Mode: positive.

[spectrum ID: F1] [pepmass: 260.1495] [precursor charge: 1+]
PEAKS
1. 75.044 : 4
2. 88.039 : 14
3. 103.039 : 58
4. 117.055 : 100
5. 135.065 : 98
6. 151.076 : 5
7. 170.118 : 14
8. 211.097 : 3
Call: Ion formula C12H22NO5+; adduct and structure open. Class: Carboxylic acids and derivatives. Confidence 0.99. Elutes at 433 s.
Fragment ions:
- 88.039 = C3H6NO2+ loss of C9H16O3
- 103.039 = C4H7O3+ loss of C8H15NO2
- 117.055 = C5H9O3+ loss of C7H13NO2
- 135.065 = C5H11O4+ loss of C7H11NO
- 151.076 = C9H11O2+ loss of C3H11NO3
- 170.118 = C9H16NO2+ loss of C3H6O3

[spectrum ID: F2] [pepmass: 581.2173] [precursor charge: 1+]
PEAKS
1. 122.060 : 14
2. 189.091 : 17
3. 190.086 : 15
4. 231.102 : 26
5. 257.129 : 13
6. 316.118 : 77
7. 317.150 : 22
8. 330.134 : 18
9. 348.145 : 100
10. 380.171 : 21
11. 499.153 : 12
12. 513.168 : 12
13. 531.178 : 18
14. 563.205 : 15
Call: Unassigned. Elutes at 440 s.

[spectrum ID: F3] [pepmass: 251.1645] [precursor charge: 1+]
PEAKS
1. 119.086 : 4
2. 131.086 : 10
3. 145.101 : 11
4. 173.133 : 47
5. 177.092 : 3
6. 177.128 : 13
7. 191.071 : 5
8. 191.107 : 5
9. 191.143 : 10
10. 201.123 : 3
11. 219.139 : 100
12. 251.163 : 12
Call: C15H23O3+; most likely C15H22O3 as [M+H]+. No structure assigned. Confidence 0.92. Elutes at 442 s.
Fragment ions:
- 131.086 = C10H11+ loss of C5H12O3
- 145.101 = C11H13+ loss of C4H10O3
- 173.133 = C13H17+ loss of C2H6O3
- 177.128 = C12H17O+ loss of C3H6O2
- 191.107 = C12H15O2+ loss of C3H8O
- 191.143 = C13H19O+ loss of C2H4O2
- 219.139 = C14H19O2+ loss of CH4O
- 251.163 = precursor

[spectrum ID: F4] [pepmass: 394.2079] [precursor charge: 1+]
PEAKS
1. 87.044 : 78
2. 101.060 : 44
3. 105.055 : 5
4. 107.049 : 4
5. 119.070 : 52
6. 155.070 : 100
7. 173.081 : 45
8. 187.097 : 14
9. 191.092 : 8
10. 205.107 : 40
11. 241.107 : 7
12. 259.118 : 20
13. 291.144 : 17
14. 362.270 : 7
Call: C17H32NO9+; most likely C17H28O9 as [M+NH4]+. No structure assigned. Class: Carboxylic acids and derivatives. Confidence 0.99. Elutes at 450 s.
Fragment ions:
- 87.044 = C4H7O2+
- 101.060 = C5H9O2+
- 105.055 = C4H9O3+
- 119.070 = C5H11O3+
- 155.070 = C8H11O3+
- 173.081 = C8H13O4+
- 187.097 = C9H15O4+
- 191.092 = C8H15O5+
- 205.107 = C9H17O5+ loss of C8H15NO4
- 259.118 = C12H19O6+ loss of C5H13NO3
- 291.144 = C13H23O7+ loss of C4H9NO2

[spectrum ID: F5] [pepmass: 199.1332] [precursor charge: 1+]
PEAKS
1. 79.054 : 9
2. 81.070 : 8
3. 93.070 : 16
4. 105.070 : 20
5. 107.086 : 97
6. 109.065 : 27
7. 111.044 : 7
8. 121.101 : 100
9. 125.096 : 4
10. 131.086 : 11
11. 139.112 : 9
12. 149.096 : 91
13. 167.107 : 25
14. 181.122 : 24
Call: C11H19O3+; most likely C11H18O3 as [M+H]+. No structure assigned. Confidence 0.86. Elutes at 452 s.
Fragment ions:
- 79.054 = C6H7+ loss of C5H12O3
- 81.070 = C6H9+ loss of C5H10O3
- 93.070 = C7H9+ loss of C4H10O3
- 105.070 = C8H9+ loss of C3H10O3
- 107.086 = C8H11+ loss of C3H8O3
- 109.065 = C7H9O+ loss of C4H10O2
- 111.044 = C6H7O2+ loss of C5H12O
- 121.101 = C9H13+ loss of C2H6O3
- 125.096 = C8H13O+ loss of C3H6O2
- 131.086 = C10H11+ loss of CH8O3
- 139.112 = C9H15O+ loss of C2H4O2
- 149.096 = C10H13O+ loss of CH6O2
- 167.107 = C10H15O2+ loss of CH4O
- 181.122 = C11H17O2+ loss of H2O

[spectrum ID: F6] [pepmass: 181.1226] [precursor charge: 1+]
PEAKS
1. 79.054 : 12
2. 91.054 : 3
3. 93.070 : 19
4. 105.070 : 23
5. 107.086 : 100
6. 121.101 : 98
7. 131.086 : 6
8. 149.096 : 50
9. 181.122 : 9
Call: Ion formula C11H17O2+; adduct and structure open. Confidence 1.00. Elutes at 452 s.
Fragment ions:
- 79.054 = C6H7+ loss of C5H10O2
- 93.070 = C7H9+ loss of C4H8O2
- 105.070 = C8H9+ loss of C3H8O2
- 107.086 = C8H11+ loss of C3H6O2
- 121.101 = C9H13+ loss of C2H4O2
- 131.086 = C10H11+ loss of CH6O2
- 149.096 = C10H13O+ loss of CH4O
- 181.122 = precursor

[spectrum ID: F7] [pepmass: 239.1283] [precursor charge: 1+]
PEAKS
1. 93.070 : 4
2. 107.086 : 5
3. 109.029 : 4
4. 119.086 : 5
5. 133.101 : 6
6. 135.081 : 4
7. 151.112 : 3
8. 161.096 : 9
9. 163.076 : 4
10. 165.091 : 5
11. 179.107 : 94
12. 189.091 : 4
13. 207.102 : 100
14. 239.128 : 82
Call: Ion formula C13H19O4+; adduct and structure open. Confidence 1.00. Elutes at 465 s.
Fragment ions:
- 107.086 = C8H11+ loss of C5H8O4
- 119.086 = C9H11+ loss of C4H8O4
- 133.101 = C10H13+ loss of C3H6O4
- 161.096 = C11H13O+ loss of C2H6O3
- 165.091 = C10H13O2+ loss of C3H6O2
- 179.107 = C11H15O2+ loss of C2H4O2
- 189.091 = C12H13O2+ loss of CH6O2
- 207.102 = C12H15O3+ loss of CH4O
- 239.128 = precursor

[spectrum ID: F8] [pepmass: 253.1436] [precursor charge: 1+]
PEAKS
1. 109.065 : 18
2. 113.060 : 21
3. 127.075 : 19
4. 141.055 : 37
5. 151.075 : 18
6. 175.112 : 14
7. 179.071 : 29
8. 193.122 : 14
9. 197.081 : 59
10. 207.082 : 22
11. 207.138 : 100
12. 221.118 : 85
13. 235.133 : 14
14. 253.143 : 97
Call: C14H21O4+; most likely C14H20O4 as [M+H]+. No structure assigned. Confidence 0.87. Elutes at 473 s.
Fragment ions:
- 109.065 = C7H9O+ loss of C7H12O3
- 113.060 = C6H9O2+ loss of C8H12O2
- 127.075 = C7H11O2+ loss of C7H10O2
- 141.055 = C7H9O3+ loss of C7H12O
- 151.075 = C9H11O2+ loss of C5H10O2
- 175.112 = C12H15O+ loss of C2H6O3
- 179.071 = C10H11O3+ loss of C4H10O
- 193.122 = C12H17O2+ loss of C2H4O2
- 197.081 = C10H13O4+ loss of C4H8
- 207.138 = C13H19O2+ loss of CH2O2
- 221.118 = C13H17O3+ loss of CH4O
- 235.133 = C14H19O3+ loss of H2O
- 253.143 = precursor

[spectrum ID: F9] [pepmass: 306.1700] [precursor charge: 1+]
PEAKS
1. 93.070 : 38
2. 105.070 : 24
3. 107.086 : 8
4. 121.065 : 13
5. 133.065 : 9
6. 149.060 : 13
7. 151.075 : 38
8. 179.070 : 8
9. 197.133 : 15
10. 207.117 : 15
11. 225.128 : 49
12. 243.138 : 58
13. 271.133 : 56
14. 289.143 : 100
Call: C17H24NO4+; most likely C17H20O4 as [M+NH4]+. No structure assigned. Confidence 0.99. Elutes at 473 s.
Fragment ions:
- 93.070 = C7H9+
- 105.070 = C8H9+
- 107.086 = C8H11+ loss of C9H13NO4
- 121.065 = C8H9O+ loss of C9H15NO3
- 133.065 = C9H9O+ loss of C8H15NO3
- 149.060 = C9H9O2+ loss of C8H15NO2
- 151.075 = C9H11O2+ loss of C8H13NO2
- 179.070 = C10H11O3+ loss of C7H13NO
- 197.133 = C15H17+ loss of C2H7NO4
- 207.117 = C16H15+ loss of CH9NO4
- 225.128 = C16H17O+ loss of CH7NO3
- 243.138 = C16H19O2+ loss of CH5NO2
- 271.133 = C17H19O3+ loss of H2O + NH3
- 289.143 = C17H21O4+ loss of NH3

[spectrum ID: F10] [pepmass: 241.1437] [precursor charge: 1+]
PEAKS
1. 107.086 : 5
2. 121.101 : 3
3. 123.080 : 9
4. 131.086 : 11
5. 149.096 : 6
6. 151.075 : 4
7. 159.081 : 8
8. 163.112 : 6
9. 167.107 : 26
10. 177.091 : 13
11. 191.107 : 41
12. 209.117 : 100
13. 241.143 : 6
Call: C13H21O4+; most likely C13H20O4 as [M+H]+. No structure assigned. Confidence 0.99. Elutes at 474 s.
Fragment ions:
- 107.086 = C8H11+ loss of C5H10O4
- 123.080 = C8H11O+ loss of C5H10O3
- 131.086 = C10H11+ loss of C3H10O4
- 149.096 = C10H13O+ loss of C3H8O3
- 159.081 = C11H11O+ loss of C2H10O3
- 163.112 = C11H15O+ loss of C2H6O3
- 167.107 = C10H15O2+ loss of C3H6O2
- 177.091 = C11H13O2+ loss of C2H8O2
- 191.107 = C12H15O2+ loss of CH6O2
- 209.117 = C12H17O3+ loss of CH4O
- 241.143 = precursor

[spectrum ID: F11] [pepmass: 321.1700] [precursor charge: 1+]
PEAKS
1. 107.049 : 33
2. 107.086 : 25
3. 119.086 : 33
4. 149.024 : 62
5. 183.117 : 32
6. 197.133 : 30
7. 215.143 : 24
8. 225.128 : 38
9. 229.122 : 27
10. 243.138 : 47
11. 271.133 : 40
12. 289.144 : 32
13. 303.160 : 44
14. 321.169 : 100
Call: Ion formula C18H25O5+; adduct and structure open. Confidence 0.99. Elutes at 479 s.
Fragment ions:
- 107.049 = C7H7O+
- 107.086 = C8H11+
- 119.086 = C9H11+
- 149.024 = C8H5O3+ loss of C10H20O2
- 183.117 = C14H15+ loss of C4H10O5
- 197.133 = C15H17+ loss of C3H8O5
- 215.143 = C15H19O+ loss of C3H6O4
- 225.128 = C16H17O+ loss of C2H8O4
- 229.122 = C15H17O2+ loss of C3H8O3
- 243.138 = C16H19O2+ loss of C2H6O3
- 271.133 = C17H19O3+ loss of CH6O2
- 289.144 = C17H21O4+ loss of CH4O
- 303.160 = C18H23O4+ loss of H2O
- 321.169 = precursor

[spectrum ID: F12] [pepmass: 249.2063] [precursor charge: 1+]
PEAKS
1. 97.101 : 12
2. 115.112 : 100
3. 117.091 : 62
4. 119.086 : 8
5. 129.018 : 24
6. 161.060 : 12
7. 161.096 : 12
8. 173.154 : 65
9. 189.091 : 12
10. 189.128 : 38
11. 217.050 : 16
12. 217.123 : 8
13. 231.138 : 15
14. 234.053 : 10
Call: C13H29O4+; most likely C13H28O4 as [M+H]+. No structure assigned. Class: Organooxygen compounds. Confidence 0.97. Elutes at 484 s.
Fragment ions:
- 97.101 = C7H13+ loss of C6H16O4
- 115.112 = C7H15O+ loss of C6H14O3
- 117.091 = C6H13O2+ loss of C7H16O2
- 119.086 = C9H11+ loss of C4H18O4
- 173.154 = C10H21O2+ loss of C3H8O2

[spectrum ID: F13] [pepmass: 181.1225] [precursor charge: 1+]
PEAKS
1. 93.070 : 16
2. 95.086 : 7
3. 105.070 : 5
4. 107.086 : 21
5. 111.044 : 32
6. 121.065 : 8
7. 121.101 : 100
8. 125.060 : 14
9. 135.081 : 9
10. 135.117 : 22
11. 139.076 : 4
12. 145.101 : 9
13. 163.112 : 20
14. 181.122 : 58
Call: Formula C11H16O2, ion [M+H]+. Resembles Dihydroactinidiolide (CC1(C)CCCC2(C)OC(=O)C=C12) but not peak for peak; possibly an isomer. Class: Benzofurans. Elutes at 488 s.
Fragment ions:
- 93.070 = C7H9+ loss of C4H8O2
- 95.086 = C7H11+ loss of C4H6O2
- 105.070 = C8H9+ loss of C3H8O2
- 107.086 = C8H11+ loss of C3H6O2
- 111.044 = C6H7O2+ loss of C5H10
- 121.065 = C8H9O+ loss of C3H8O
- 121.101 = C9H13+ loss of C2H4O2
- 125.060 = C7H9O2+ loss of C4H8
- 135.117 = C10H15+ loss of CH2O2
- 139.076 = C8H11O2+ loss of C3H6
- 145.101 = C11H13+ loss of 2 H2O
- 163.112 = C11H15O+ loss of H2O
- 181.122 = precursor

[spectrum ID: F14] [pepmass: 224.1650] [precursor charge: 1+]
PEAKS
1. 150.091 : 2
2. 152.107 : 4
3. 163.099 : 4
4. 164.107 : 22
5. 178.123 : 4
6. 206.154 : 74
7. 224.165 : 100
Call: C13H22NO2+; most likely C13H21NO2 as [M+H]+. No structure assigned. Confidence 0.86. Elutes at 492 s.
Fragment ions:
- 152.107 = C9H14NO+ loss of C4H8O
- 164.107 = C10H14NO+ loss of C3H8O
- 178.123 = C11H16NO+ loss of C2H6O
- 206.154 = C13H20NO+ loss of H2O
- 224.165 = precursor

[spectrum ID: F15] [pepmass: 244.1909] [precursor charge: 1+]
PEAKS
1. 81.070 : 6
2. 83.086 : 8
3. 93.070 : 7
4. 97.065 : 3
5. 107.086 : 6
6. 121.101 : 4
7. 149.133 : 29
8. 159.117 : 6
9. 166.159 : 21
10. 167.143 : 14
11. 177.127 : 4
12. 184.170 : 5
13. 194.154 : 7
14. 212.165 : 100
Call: C13H26NO3+; most likely C13H25NO3 as [M+H]+. No structure assigned. Class: Fatty Acyls. Confidence 1.00. Elutes at 495 s.
Fragment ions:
- 81.070 = C6H9+ loss of C7H17NO3
- 83.086 = C6H11+ loss of C7H15NO3
- 93.070 = C7H9+ loss of C6H17NO3
- 107.086 = C8H11+ loss of C5H15NO3
- 121.101 = C9H13+ loss of C4H13NO3
- 149.133 = C11H17+ loss of C2H9NO3
- 159.117 = C12H15+ loss of CH11NO3
- 166.159 = C11H20N+ loss of C2H6O3
- 167.143 = C11H19O+ loss of C2H7NO2
- 177.127 = C12H17O+ loss of CH9NO2
- 184.170 = C11H22NO+ loss of C2H4O2
- 194.154 = C12H20NO+ loss of CH6O2
- 212.165 = C12H22NO2+ loss of CH4O

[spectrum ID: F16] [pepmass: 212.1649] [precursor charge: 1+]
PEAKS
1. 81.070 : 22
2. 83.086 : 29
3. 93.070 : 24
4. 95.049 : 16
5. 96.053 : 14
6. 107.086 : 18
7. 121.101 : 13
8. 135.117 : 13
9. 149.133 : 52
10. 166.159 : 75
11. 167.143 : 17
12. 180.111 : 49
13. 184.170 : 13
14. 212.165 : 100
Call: Ion formula C12H22NO2+; adduct and structure open. Confidence 1.00. Elutes at 497 s.
Fragment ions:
- 81.070 = C6H9+ loss of C6H13NO2
- 83.086 = C6H11+ loss of C6H11NO2
- 93.070 = C7H9+ loss of C5H13NO2
- 95.049 = C6H7O+ loss of C6H15NO
- 107.086 = C8H11+ loss of C4H11NO2
- 121.101 = C9H13+ loss of C3H9NO2
- 135.117 = C10H15+ loss of C2H7NO2
- 149.133 = C11H17+ loss of CH5NO2
- 166.159 = C11H20N+ loss of CH2O2
- 167.143 = C11H19O+ loss of CH3NO
- 184.170 = C11H22NO+ loss of CO
- 212.165 = precursor
Possible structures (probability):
- azacyclotridecane-2,13-dione, O=C1CCCCCCCCCCC(=O)N1 as [M+H]+ (16%)
- 12-amino-12-oxododecanoic acid, NC(=O)CCCCCCCCCCC(=O)O as [M+H-H2O]+ (in silico) (9%)
- none of these (75%)

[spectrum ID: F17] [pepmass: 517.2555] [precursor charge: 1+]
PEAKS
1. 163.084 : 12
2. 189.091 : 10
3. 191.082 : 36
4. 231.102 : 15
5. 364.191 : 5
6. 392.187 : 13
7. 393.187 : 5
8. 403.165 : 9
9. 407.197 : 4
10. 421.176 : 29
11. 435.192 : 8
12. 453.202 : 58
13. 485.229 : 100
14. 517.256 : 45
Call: Unassigned. Elutes at 500 s.

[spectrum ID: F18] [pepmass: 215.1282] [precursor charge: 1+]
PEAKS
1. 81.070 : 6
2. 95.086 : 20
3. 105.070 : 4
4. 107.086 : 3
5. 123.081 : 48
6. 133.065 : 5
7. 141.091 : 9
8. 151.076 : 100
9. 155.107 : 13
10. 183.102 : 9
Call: C11H19O4+; most likely C11H18O4 as [M+H]+. No structure assigned. Class: Fatty Acyls. Confidence 0.94. Elutes at 503 s.
Fragment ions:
- 81.070 = C6H9+ loss of C5H10O4
- 95.086 = C7H11+ loss of C4H8O4
- 105.070 = C8H9+ loss of C3H10O4
- 123.081 = C8H11O+ loss of C3H8O3
- 133.065 = C9H9O+ loss of C2H10O3
- 141.091 = C8H13O2+ loss of C3H6O2
- 151.076 = C9H11O2+ loss of C2H8O2
- 155.107 = C9H15O2+ loss of C2H4O2
- 183.102 = C10H15O3+ loss of CH4O
Possible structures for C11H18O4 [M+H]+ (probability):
- COC(=O)CCC=CCCCC(=O)OC (in silico) (11%)
- dimethyl 2-(4-methylpent-4-enyl)propanedioate, C=C(C)CCCC(C(=O)OC)C(=O)OC (9%)
- dimethyl (Z)-3-methyloct-2-enedioate, COC(=O)C=C(C)CCCCC(=O)OC (4%)
- none of these (76%)

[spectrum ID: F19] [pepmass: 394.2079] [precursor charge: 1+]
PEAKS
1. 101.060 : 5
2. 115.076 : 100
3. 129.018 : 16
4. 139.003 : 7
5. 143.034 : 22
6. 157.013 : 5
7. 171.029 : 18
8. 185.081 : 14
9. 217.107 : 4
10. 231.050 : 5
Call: C17H32NO9+; most likely C17H28O9 as [M+NH4]+. No structure assigned. Class: Carboxylic acids and derivatives. Confidence 0.95. Elutes at 505 s.
Fragment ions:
- 101.060 = C5H9O2+
- 115.076 = C6H11O2+
- 129.018 = C5H5O4+
- 143.034 = C6H7O4+
- 157.013 = C6H5O5+
- 171.029 = C7H7O5+
- 185.081 = C9H13O4+
- 217.107 = C10H17O5+ loss of C7H15NO4

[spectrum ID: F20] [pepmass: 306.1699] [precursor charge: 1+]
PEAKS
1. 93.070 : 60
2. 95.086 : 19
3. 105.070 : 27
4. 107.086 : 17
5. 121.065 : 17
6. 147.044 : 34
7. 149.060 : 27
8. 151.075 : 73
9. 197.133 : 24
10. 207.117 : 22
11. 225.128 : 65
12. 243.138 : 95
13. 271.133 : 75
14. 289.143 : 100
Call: C17H24NO4+; most likely C17H20O4 as [M+NH4]+. No structure assigned. Confidence 0.98. Elutes at 506 s.
Fragment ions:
- 93.070 = C7H9+
- 95.086 = C7H11+
- 105.070 = C8H9+
- 107.086 = C8H11+ loss of C9H13NO4
- 121.065 = C8H9O+ loss of C9H15NO3
- 147.044 = C9H7O2+ loss of C8H17NO2
- 149.060 = C9H9O2+ loss of C8H15NO2
- 151.075 = C9H11O2+ loss of C8H13NO2
- 197.133 = C15H17+ loss of C2H7NO4
- 207.117 = C16H15+ loss of CH9NO4
- 225.128 = C16H17O+ loss of CH7NO3
- 243.138 = C16H19O2+ loss of CH5NO2
- 271.133 = C17H19O3+ loss of H2O + NH3
- 289.143 = C17H21O4+ loss of NH3

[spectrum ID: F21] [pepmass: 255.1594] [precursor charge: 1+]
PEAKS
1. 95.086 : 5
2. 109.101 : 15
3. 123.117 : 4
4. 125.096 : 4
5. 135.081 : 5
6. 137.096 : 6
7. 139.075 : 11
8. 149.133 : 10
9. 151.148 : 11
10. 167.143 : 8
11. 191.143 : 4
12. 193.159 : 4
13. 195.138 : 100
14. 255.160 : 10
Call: Ion formula C14H23O4+; adduct and structure open. Confidence 0.99. Elutes at 506 s.
Fragment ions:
- 95.086 = C7H11+ loss of C7H12O4
- 109.101 = C8H13+ loss of C6H10O4
- 135.081 = C9H11O+ loss of C5H12O3
- 137.096 = C9H13O+ loss of C5H10O3
- 139.075 = C8H11O2+ loss of C6H12O2
- 149.133 = C11H17+ loss of C3H6O4
- 151.148 = C11H19+ loss of C3H4O4
- 167.143 = C11H19O+ loss of C3H4O3
- 191.143 = C13H19O+ loss of CH2O2 + H2O
- 195.138 = C12H19O2+ loss of C2H4O2
- 255.160 = precursor

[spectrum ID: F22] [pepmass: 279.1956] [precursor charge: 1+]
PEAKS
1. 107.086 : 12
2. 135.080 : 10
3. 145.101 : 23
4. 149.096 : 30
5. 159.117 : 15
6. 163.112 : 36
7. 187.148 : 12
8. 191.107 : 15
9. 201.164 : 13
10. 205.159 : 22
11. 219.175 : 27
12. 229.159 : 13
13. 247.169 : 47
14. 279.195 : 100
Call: Ion formula C17H27O3+; adduct and structure open. Confidence 1.00. Elutes at 509 s.
Fragment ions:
- 107.086 = C8H11+ loss of C9H16O3
- 135.080 = C9H11O+ loss of C8H16O2
- 145.101 = C11H13+ loss of C6H14O3
- 149.096 = C10H13O+ loss of C7H14O2
- 159.117 = C12H15+ loss of C5H12O3
- 163.112 = C11H15O+ loss of C6H12O2
- 187.148 = C14H19+ loss of C3H8O3
- 191.107 = C12H15O2+ loss of C5H12O
- 201.164 = C15H21+ loss of C2H6O3
- 205.159 = C14H21O+ loss of C3H6O2
- 219.175 = C15H23O+ loss of C2H4O2
- 229.159 = C16H21O+ loss of CH6O2
- 247.169 = C16H23O2+ loss of CH4O
- 279.195 = precursor

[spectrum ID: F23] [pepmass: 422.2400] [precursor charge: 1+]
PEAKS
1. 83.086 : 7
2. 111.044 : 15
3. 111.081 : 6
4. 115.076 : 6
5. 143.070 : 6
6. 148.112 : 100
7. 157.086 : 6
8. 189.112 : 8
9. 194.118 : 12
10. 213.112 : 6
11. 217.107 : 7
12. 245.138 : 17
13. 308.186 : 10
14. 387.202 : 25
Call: Ion formula C19H36NO9+; adduct and structure open. Confidence 1.00. Elutes at 519 s.
Fragment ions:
- 83.086 = C6H11+
- 111.044 = C6H7O2+
- 111.081 = C7H11O+
- 115.076 = C6H11O2+
- 143.070 = C7H11O3+
- 157.086 = C8H13O3+
- 189.112 = C9H17O4+
- 194.118 = C11H16NO2+
- 213.112 = C11H17O4+
- 217.107 = C10H17O5+
- 245.138 = C12H21O5+ loss of C7H15NO4
- 308.186 = C17H26NO4+ loss of C2H10O5
- 387.202 = C19H31O8+ loss of H2O + NH3

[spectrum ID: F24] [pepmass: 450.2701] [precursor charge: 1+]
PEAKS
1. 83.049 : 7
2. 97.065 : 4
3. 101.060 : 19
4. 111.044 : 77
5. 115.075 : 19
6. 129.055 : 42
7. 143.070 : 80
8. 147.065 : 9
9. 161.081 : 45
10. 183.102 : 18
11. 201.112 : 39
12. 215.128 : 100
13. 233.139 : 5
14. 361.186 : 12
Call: C21H40NO9+; most likely C21H36O9 as [M+NH4]+. No structure assigned. Confidence 0.98. Elutes at 525 s.
Fragment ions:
- 83.049 = C5H7O+
- 101.060 = C5H9O2+
- 111.044 = C6H7O2+
- 115.075 = C6H11O2+
- 129.055 = C6H9O3+
- 143.070 = C7H11O3+
- 147.065 = C6H11O4+
- 161.081 = C7H13O4+
- 183.102 = C10H15O3+
- 201.112 = C10H17O4+
- 215.128 = C11H19O4+
- 233.139 = C11H21O5+
- 361.186 = C17H29O8+ loss of C4H11NO

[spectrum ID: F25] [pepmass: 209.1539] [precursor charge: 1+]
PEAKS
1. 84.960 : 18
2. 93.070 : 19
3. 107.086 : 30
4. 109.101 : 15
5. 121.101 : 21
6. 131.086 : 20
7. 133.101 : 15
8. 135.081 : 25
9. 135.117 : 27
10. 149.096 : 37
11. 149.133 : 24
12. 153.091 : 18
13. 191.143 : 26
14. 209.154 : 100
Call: Ion formula C13H21O2+; adduct and structure open. Confidence 1.00. Elutes at 529 s.
Fragment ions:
- 93.070 = C7H9+ loss of C6H12O2
- 107.086 = C8H11+ loss of C5H10O2
- 109.101 = C8H13+ loss of C5H8O2
- 121.101 = C9H13+ loss of C4H8O2
- 131.086 = C10H11+ loss of C3H10O2
- 133.101 = C10H13+ loss of C3H8O2
- 135.081 = C9H11O+ loss of C4H10O
- 135.117 = C10H15+ loss of C3H6O2
- 149.096 = C10H13O+ loss of C3H8O
- 149.133 = C11H17+ loss of C2H4O2
- 153.091 = C9H13O2+ loss of C4H8
- 191.143 = C13H19O+ loss of H2O
- 209.154 = precursor

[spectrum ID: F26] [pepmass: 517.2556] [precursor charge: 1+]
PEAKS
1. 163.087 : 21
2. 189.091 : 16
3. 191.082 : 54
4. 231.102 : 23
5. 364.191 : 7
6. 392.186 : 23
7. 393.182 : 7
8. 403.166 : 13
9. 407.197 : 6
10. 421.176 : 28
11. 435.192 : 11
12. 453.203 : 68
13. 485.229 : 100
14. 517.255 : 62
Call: Not annotated. Elutes at 538 s.

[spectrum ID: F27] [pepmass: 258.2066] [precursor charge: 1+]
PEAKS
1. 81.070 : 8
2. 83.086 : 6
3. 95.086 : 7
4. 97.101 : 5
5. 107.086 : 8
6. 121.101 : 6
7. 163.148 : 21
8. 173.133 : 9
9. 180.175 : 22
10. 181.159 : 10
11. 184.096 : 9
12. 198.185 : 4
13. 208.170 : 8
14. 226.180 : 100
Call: C14H28NO3+; most likely C14H27NO3 as [M+H]+. No structure assigned. Class: Fatty Acyls. Confidence 0.99. Elutes at 546 s.
Fragment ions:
- 81.070 = C6H9+ loss of C8H19NO3
- 83.086 = C6H11+ loss of C8H17NO3
- 95.086 = C7H11+ loss of C7H17NO3
- 97.101 = C7H13+ loss of C7H15NO3
- 107.086 = C8H11+ loss of C6H17NO3
- 121.101 = C9H13+ loss of C5H15NO3
- 163.148 = C12H19+ loss of C2H9NO3
- 173.133 = C13H17+ loss of CH11NO3
- 180.175 = C12H22N+ loss of C2H6O3
- 181.159 = C12H21O+ loss of C2H7NO2
- 198.185 = C12H24NO+ loss of C2H4O2
- 208.170 = C13H22NO+ loss of CH6O2
- 226.180 = C13H24NO2+ loss of CH4O
Possible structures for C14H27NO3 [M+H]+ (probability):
- COC(=O)CCCCCCCCCCCC(N)=O (in silico) (9%)
- 14-amino-14-oxotetradecanoic acid, NC(=O)CCCCCCCCCCCCC(=O)O (in silico) (3%)
- none of these (88%)

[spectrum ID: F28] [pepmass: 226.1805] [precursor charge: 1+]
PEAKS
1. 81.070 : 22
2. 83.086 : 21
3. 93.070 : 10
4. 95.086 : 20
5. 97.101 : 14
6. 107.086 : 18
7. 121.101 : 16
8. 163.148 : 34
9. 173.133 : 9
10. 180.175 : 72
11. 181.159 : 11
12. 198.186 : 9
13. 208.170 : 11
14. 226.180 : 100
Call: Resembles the [M+H-H2O]+ spectrum of Brassylic acid (O=C(O)CCCCCCCCCCCC(=O)O, m/z 227.1642); the precursor differs by +HN -O. That gives C13H24NO2+. Reads as O replaced by NH (such as acid to amide). The scaffold is a hypothesis. May be an in-source fragment of F27. Elutes at 546 s.
Fragment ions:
- 81.070 = C6H9+ loss of C7H15NO2
- 83.086 = C6H11+ loss of C7H13NO2
- 93.070 = C7H9+ loss of C6H15NO2
- 95.086 = C7H11+ loss of C6H13NO2
- 97.101 = C7H13+ loss of C6H11NO2
- 107.086 = C8H11+ loss of C5H13NO2
- 121.101 = C9H13+ loss of C4H11NO2
- 163.148 = C12H19+ loss of CH5NO2
- 173.133 = C13H17+ loss of 2 H2O + NH3
- 180.175 = C12H22N+ loss of CH2O2
- 181.159 = C12H21O+ loss of CH3NO
- 208.170 = C13H22NO+ loss of H2O
- 226.180 = precursor

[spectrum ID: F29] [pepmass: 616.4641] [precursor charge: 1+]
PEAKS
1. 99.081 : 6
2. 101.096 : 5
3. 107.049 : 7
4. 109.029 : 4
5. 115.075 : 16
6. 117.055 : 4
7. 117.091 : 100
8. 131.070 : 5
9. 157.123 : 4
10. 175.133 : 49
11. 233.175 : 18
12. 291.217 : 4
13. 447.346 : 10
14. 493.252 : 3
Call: PPG (10), CC(O)COC(C)COC(C)COC(C)COC(C)COC(C)COC(C)COC(C)COC(C)COC(C)CO or a close isomer (C30H62O11, [M+NH4]+). Class: Organooxygen compounds. Confidence 0.92. Elutes at 548 s.
Fragment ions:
- 99.081 = C6H11O+
- 101.096 = C6H13O+
- 107.049 = C7H7O+
- 109.029 = C6H5O2+
- 115.075 = C6H11O2+
- 117.091 = C6H13O2+
- 131.070 = C6H11O3+
- 175.133 = C9H19O3+
- 233.175 = C12H25O4+
- 291.217 = C15H31O5+
Possible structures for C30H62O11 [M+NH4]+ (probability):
- PPG (10), CC(O)COC(C)COC(C)COC(C)COC(C)COC(C)COC(C)COC(C)COC(C)COC(C)CO (47%)
- CC(O)COC(C)COC(C)COC(C)COC(C)COCC(C)OCC(C)OCC(C)OCC(C)OCC(C)O (10%)
- none of these (43%)

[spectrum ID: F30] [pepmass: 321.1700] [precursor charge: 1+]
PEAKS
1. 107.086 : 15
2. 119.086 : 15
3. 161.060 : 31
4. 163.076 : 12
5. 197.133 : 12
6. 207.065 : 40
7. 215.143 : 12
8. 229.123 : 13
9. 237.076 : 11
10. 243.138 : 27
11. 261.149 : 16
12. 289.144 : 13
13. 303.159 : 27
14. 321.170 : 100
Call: Ion formula C18H25O5+; adduct and structure open. Confidence 0.99. Elutes at 558 s.
Fragment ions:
- 107.086 = C8H11+
- 119.086 = C9H11+
- 161.060 = C10H9O2+ loss of C8H16O3
- 163.076 = C10H11O2+ loss of C8H14O3
- 197.133 = C15H17+ loss of C3H8O5
- 207.065 = C11H11O4+ loss of C7H14O
- 215.143 = C15H19O+ loss of C3H6O4
- 229.123 = C15H17O2+ loss of C3H8O3
- 237.076 = C12H13O5+ loss of C6H12
- 243.138 = C16H19O2+ loss of C2H6O3
- 261.149 = C16H21O3+ loss of C2H4O2
- 289.144 = C17H21O4+ loss of CH4O
- 303.159 = C18H23O4+ loss of H2O
- 321.170 = precursor

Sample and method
Source given for the study: environmental samples
Mass spectrometer: Q Exactive
Study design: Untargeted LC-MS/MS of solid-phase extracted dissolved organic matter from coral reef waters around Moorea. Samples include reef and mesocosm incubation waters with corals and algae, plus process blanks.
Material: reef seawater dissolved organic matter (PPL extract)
Extract: solid-phase extraction (PPL)
Setting: coral reef, Moorea
Dataset: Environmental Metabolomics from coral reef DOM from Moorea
